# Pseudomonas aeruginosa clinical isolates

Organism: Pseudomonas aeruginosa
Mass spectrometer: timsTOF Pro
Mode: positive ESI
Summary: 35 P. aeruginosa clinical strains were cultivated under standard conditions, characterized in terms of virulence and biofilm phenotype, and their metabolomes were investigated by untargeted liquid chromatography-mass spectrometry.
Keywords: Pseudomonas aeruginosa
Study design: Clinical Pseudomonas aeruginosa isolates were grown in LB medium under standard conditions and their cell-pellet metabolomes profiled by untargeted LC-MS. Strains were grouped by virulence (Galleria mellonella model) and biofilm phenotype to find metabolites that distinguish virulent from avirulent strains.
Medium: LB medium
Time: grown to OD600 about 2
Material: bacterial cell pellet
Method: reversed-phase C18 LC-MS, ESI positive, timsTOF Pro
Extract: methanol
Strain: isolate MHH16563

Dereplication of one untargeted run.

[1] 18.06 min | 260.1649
1. 77.0398[0.01]
2. 104.0487[0.01] [C7H6N+ (loss of C9H16O2)]
3. 117.0588[0.01]
4. 118.0660[0.01] [C8H8N+ (loss of C8H14O2)]
5. 119.0701[0.01]
6. 128.0488[0.01]
7. 129.0570[0.01]
8. 130.0656[0.03] [C9H8N+ (loss of C7H14O2)]
9. 146.0607[0.21] [C9H8NO+ (loss of C7H14O)]
10. 147.0676[0.11] [C9H9NO+•]
11. 148.0713[0.01]
12. 174.0570[0.01]
13. 175.0629[0.13] [C10H9NO2+•]
14. 176.0676[0.02]
15. 188.0710[0.05] [C11H10NO2+ (loss of C5H12)]
16. 189.0759[0.01]
17. 260.1649[1.00] [precursor]
ID: Formula C16H21NO2, ion [M+H]+. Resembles 2-heptyl-3-hydroxy-4(1H)-Quinolone (CCCCCCCc1[nH]c2ccccc2c(=O)c1O) but not peak for peak; possibly an isomer. Class: Quinolines and derivatives.

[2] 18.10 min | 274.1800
1. 45.0339[0.17] [C2H5O+]
2. 70.0649[0.14] [C4H8N+]
3. 130.0662[0.18] [C9H8N+ (loss of C8H16O2)]
4. 132.0780[0.11]
5. 133.0528[0.31] [C8H7NO+•]
6. 144.0479[0.10]
7. 146.0606[0.75] [C9H8NO+ (loss of C8H16O)]
8. 147.0664[0.43]
9. 158.0602[0.21] [C10H8NO+ (loss of C7H16O)]
10. 159.0674[0.11] [C10H9NO+•]
11. 162.0598[0.10]
12. 173.0765[0.12]
13. 175.0625[0.24] [C10H9NO2+•]
14. 176.9828[0.11]
15. 186.0575[0.11]
16. 188.0699[0.52]
17. 215.0013[0.09]
18. 274.1821[1.00] [precursor]
ID: Likely formula C17H23NO2 ([M+H]+, ion C17H24NO2+). Estimated probability 0.92.
Possible structures for C17H23NO2 [M+H]+ (probability): 3-hydroxy-2-octyl-1H-quinolin-4-one, CCCCCCCCc1nc2ccccc2c(O)c1O (in silico) (8%); 2-heptyl-1-methoxy-4(1H)-quinolinone, CCCCCCCc1cc(=O)c2ccccc2n1OC (4%); none of these (88%)

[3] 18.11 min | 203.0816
1. 62.0602[0.15]
2. 77.0366[0.21]
3. 86.9195[0.07]
4. 105.0426[0.15]
5. 116.0481[0.07]
6. 117.0713[0.09]
7. 129.0576[0.26] [C9H7N+•]
8. 130.0393[0.08]
9. 140.0488[0.08] [C10H6N+ (loss of CH5NO2)]
10. 143.0732[0.13] [C10H9N+•]
11. 157.0475[0.12]
12. 175.0487[0.09]
13. 185.0717[1.00] [C11H9N2O+ (loss of H2O)]
14. 186.0807[0.06]
15. 203.0813[0.35] [precursor]
ID: Likely formula C11H10N2O2 ([M+H]+, ion C11H11N2O2+). Estimated probability 0.91.
Possible structures for C11H10N2O2 [M+H]+ (probability): Vasicinone, O=c1c2ccccc2nc2n1CCC2O (43%); 1,3-diaminonaphthalene-2-carboxylic acid, Nc1cc2ccccc2c(N)c1C(=O)O (4%); none of these (53%)
